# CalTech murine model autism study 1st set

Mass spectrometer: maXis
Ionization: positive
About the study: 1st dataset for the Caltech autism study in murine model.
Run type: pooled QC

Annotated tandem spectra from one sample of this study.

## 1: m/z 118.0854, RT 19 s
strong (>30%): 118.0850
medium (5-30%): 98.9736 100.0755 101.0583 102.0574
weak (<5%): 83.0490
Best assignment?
The ion is C5H12NO2+. Confidence 1.00.
Assigned peaks: 118.0850 C5H12NO2+ precursor | 101.0583 C5H9O2+ (loss of NH3) | 100.0755 C5H10NO+ (loss of H2O) | 83.0490 C5H7O+ (loss of H2O + NH3)

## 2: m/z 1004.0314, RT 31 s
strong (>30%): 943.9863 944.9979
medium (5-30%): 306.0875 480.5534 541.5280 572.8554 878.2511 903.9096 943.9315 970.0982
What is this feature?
No annotation.

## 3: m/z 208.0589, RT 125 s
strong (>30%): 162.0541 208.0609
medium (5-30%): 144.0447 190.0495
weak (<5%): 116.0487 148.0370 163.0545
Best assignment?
Likely formula C10H9NO4 ([M+H]+, ion C10H10NO4+). Confidence 0.97.
Chance of each structure for C10H9NO4 [M+H]+: 2-(6-hydroxy-2-oxo-1,3-dihydroindol-3-yl)acetic acid, O=C(O)CC1C(=O)Nc2cc(O)ccc21 (0.08) | 2-(7-hydroxy-2-oxo-1,3-dihydroindol-3-yl)acetic acid, O=C(O)CC1C(=O)Nc2c(O)cccc21 (0.07) | 2-(5-hydroxy-2-oxo-1,3-dihydroindol-3-yl)acetic acid, O=C(O)CC1C(=O)Nc2ccc(O)cc21 (in silico) (0.05) | none of these (0.80)
Assigned peaks: 208.0609 C10H10NO4+ precursor | 190.0495 C10H8NO3+ (loss of H2O) | 162.0541 C9H8NO2+ (loss of CH2O2) | 144.0447 C9H6NO+ (loss of CH2O2 + H2O) | 116.0487 C8H6N+ (loss of C2H4O4)

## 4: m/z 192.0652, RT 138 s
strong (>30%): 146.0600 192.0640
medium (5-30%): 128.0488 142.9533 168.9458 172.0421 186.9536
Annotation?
Likely formula C10H9NO3 ([M+H]+, ion C10H10NO3+). Confidence 0.98.
Chance of each structure for C10H9NO3 [M+H]+: (2-oxo-2,3-dihydro-1H-indol-3-yl)acetic acid, O=C(O)CC1C(O)=Nc2ccccc21 (0.35) | none of these (0.65)
Assigned peaks: 192.0640 C10H10NO3+ precursor | 146.0600 C9H8NO+ (loss of CH2O2) | 128.0488 C9H6N+ (loss of CH2O2 + H2O)

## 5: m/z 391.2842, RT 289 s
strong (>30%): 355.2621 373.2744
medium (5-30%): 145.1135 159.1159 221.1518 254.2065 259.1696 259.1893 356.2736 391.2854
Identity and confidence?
The ion is C24H39O4+. Likely class: Steroids and steroid derivatives. Confidence 1.00.
Assigned peaks: 391.2854 C24H39O4+ precursor | 373.2744 C24H37O3+ (loss of H2O) | 355.2621 C24H35O2+ (loss of 2 H2O) | 259.1893 C14H27O4+ | 259.1696 C17H23O2+ | 221.1518 C14H21O2+ | 159.1159 C12H15+

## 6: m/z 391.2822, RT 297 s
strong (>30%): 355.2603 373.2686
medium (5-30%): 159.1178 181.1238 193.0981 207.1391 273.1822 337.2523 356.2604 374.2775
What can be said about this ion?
The ion is C24H39O4+. Likely class: Steroids and steroid derivatives. Confidence 0.97.
Assigned peaks: 374.2775 C24H38O3+• | 355.2603 C24H35O2+ (loss of 2 H2O) | 337.2523 C24H33O+ (loss of 3 H2O) | 273.1822 C18H25O2+

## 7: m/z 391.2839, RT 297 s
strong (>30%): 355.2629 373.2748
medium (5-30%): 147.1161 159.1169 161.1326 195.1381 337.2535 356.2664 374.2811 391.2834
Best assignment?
The ion is C24H39O4+. Likely class: Steroids and steroid derivatives. Confidence 1.00.
Assigned peaks: 391.2834 C24H39O4+ precursor | 373.2748 C24H37O3+ (loss of H2O) | 355.2629 C24H35O2+ (loss of 2 H2O) | 337.2535 C24H33O+ (loss of 3 H2O) | 195.1381 C12H19O2+ | 161.1326 C12H17+ | 159.1169 C12H15+ | 147.1161 C11H15+

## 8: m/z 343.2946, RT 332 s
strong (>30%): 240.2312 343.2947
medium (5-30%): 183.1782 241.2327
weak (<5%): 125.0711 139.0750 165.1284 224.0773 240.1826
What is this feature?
The ion is C19H39N2O3+. Likely class: Carboxylic acids and derivatives. Confidence 1.00.
Assigned peaks: 343.2947 C19H39N2O3+ precursor | 240.2312 C15H30NO+ | 139.0750 C8H11O2+
